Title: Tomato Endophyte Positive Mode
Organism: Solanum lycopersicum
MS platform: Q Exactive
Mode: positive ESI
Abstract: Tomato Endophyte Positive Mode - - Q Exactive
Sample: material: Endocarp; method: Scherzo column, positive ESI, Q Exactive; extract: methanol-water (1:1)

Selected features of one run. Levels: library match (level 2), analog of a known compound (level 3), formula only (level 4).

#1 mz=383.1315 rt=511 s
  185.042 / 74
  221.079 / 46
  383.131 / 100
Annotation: Ion C16H24NaO9+, likely [M+Na]+ of C16H24O9; structure open.

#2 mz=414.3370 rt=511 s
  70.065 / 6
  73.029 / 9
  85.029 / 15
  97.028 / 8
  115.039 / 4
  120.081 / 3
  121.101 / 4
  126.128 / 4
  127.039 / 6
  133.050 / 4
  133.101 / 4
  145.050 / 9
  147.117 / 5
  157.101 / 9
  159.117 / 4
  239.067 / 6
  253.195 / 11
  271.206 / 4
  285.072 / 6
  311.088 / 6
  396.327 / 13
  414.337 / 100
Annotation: Level 4: C27H43NO2 | [M+H]+.

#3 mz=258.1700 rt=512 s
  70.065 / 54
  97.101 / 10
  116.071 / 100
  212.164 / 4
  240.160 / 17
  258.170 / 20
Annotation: Ion C13H24NO4+, likely [M+H]+ of C13H23NO4; structure open. Class: Carboxylic acids and derivatives.
Structure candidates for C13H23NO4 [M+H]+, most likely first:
CCCCCC(O)CC(=O)N1CCCC1C(=O)O (in silico), p=0.15
other, p=0.85

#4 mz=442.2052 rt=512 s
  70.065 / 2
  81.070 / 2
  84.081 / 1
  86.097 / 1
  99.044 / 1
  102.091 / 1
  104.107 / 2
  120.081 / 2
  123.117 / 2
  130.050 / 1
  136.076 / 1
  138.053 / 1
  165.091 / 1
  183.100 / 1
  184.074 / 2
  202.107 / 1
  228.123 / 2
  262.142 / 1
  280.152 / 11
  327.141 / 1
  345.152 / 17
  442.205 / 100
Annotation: Ion C19H33NNaO9+, likely [M+Na]+ of C19H33NO9; structure open.

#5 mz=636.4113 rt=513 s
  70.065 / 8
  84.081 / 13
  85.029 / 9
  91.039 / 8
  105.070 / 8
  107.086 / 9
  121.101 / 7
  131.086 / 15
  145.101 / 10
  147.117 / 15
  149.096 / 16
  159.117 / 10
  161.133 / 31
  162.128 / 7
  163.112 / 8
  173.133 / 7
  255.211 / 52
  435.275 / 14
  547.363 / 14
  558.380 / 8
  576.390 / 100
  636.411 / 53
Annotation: Ion C35H58NO9+, likely [M+H]+ of C35H57NO9; structure open. Class: Steroids and steroid derivatives.
Structure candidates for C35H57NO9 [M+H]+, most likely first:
CC(=O)OC1CC(C)CNC12OC1CC3C4CCC5CC(OC6OC(CO)C(O)C(O)C6O)CCC5(C)C4CCC3(C)C1C2C (in silico), p=0.18
other, p=0.82

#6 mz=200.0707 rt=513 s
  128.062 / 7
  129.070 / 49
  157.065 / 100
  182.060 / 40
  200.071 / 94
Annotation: The ion is C12H10NO2+. May be an in-source fragment.

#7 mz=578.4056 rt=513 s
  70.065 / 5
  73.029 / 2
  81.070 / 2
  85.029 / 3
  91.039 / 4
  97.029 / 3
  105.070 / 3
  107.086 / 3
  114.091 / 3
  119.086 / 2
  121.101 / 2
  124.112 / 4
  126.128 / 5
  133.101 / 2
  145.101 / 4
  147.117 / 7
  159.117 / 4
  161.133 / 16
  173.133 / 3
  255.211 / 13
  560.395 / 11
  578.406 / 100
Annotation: The ion is C33H56NO7+.

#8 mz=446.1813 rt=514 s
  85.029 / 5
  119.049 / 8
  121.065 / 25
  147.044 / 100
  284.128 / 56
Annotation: The ion is C23H28NO8+. Class: Organooxygen compounds.

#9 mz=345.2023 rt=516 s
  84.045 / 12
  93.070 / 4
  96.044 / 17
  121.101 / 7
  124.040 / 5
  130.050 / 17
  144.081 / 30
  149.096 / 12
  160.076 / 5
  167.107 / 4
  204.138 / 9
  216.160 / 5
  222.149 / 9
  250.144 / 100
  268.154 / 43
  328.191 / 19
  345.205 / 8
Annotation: Ion C16H29N2O6+, likely [M+H]+ of C16H28N2O6; structure open. Class: Carboxylic acids and derivatives.

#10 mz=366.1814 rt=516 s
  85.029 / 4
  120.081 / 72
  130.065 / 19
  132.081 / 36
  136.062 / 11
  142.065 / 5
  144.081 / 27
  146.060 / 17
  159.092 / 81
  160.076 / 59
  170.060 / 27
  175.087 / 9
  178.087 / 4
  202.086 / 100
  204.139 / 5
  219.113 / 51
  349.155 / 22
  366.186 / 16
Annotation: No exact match. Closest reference: Trp-Phe, NC(Cc1c[nH]c2ccccc12)C(=O)NC(Cc1ccccc1)C(=O)O ([M+H]+ 352.1656), shifted by +14.0157 (+CH2). (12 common, 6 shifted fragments) Formula C21H23N3O3, [M+H]+. Treat the relationship as a lead only.

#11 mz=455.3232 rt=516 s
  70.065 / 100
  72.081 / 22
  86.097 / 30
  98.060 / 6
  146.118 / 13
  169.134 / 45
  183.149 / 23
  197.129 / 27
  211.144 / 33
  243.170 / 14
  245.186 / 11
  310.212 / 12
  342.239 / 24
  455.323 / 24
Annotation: Ion C23H43N4O5+, likely [M+H]+ of C23H42N4O5; structure open. Class: Polypeptides.

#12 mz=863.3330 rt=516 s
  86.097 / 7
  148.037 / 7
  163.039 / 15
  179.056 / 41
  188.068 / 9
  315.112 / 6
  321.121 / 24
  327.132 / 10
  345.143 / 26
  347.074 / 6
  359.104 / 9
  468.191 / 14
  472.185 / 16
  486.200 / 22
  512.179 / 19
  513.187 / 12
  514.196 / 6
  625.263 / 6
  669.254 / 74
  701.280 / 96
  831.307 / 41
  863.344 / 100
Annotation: Ion C41H52N4NaO15+, likely [M+Na]+ of C41H52N4O15; structure open. Class: Tetrapyrroles and derivatives.
Structure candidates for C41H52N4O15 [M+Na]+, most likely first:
COC(=O)C1C(=O)c2c([nH]c(Cc3[nH]c(C=O)c(C)c3CCOC3OC(CO)C(O)C(O)C3O)c2C)C1c1[nH]c(CC2NC(=O)C(C(O)CO)=C2C)c(C)c1CCC(=O)O, p=0.20
COC(=O)C1C(=O)c2c([nH]c(Cc3[nH]c(C=O)c(C)c3CCO)c2C)C1c1[nH]c(CC2NC(=O)C(C(O)CO)=C2C)c(C)c1CCC(=O)OC1OC(CO)C(O)C(O)C1O (in silico), p=0.06
other, p=0.74

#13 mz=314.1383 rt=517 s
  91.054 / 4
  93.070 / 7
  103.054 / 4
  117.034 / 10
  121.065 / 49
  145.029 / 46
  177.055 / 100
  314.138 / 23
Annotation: feruloyltyramine, C18H19NO4, [M+H]+, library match (level 2). SMILES COc1cc(C=CC(=O)NCCc2ccc(O)cc2)ccc1O Regioisomers cannot be ruled out by MS2.

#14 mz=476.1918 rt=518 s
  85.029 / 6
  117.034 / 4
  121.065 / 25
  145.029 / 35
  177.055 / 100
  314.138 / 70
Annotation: The ion is C24H30NO9+. Class: Organooxygen compounds.

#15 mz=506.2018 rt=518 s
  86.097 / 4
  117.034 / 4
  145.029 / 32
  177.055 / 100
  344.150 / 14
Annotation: Ion C25H32NO10+, likely [M+H]+ of C25H31NO10; structure open.
Structure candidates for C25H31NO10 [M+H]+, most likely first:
Cimicifugamide, COc1cc(CCNC(=O)C=Cc2ccc(OC3OC(CO)C(O)C(O)C3O)c(OC)c2)ccc1O, p=0.28
COc1cc(C=CC(=O)NCCc2ccc(OC3OC(CO)C(O)C(O)C3O)c(OC)c2)ccc1O (in silico), p=0.13
other, p=0.59

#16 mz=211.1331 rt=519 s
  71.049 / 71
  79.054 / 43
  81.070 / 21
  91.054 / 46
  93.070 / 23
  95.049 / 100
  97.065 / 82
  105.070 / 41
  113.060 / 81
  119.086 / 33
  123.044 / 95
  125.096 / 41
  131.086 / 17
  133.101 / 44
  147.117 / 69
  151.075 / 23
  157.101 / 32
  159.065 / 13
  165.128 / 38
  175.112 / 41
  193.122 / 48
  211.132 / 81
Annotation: The ion is C12H19O3+.

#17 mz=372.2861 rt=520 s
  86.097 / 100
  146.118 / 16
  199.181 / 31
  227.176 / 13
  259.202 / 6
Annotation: Ion C19H38N3O4+, likely [M+H]+ of C19H37N3O4; structure open.

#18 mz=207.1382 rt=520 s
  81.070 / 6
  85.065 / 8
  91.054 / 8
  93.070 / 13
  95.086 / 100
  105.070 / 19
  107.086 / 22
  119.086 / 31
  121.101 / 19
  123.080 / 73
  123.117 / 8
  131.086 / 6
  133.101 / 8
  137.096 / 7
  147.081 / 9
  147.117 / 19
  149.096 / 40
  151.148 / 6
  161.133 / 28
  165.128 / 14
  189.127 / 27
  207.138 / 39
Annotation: The ion is C13H19O2+.
Structure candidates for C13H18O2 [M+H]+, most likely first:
4-Oxo-b-ionone, CC(=O)C=CC1=C(C)C(=O)CCC1(C)C, p=0.08
3,5,5-trimethyl-4-[(E)-3-oxobut-1-enyl]cyclohex-2-en-1-one, CC(=O)C=CC1C(C)=CC(=O)CC1(C)C, p=0.05
other, p=0.87

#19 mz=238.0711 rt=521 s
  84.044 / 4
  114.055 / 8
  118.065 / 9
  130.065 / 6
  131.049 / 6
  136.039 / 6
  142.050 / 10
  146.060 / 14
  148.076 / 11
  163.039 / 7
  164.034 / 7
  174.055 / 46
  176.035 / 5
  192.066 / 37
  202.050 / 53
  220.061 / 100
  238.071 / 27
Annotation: The ion is C11H12NO5+.

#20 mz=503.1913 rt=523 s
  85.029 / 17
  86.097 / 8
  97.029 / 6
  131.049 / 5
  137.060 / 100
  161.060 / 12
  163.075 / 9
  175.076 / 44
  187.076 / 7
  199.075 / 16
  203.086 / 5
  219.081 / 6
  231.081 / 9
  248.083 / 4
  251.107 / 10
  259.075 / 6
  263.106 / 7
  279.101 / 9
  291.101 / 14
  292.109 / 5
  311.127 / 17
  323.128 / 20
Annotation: The ion is C26H31O10+.
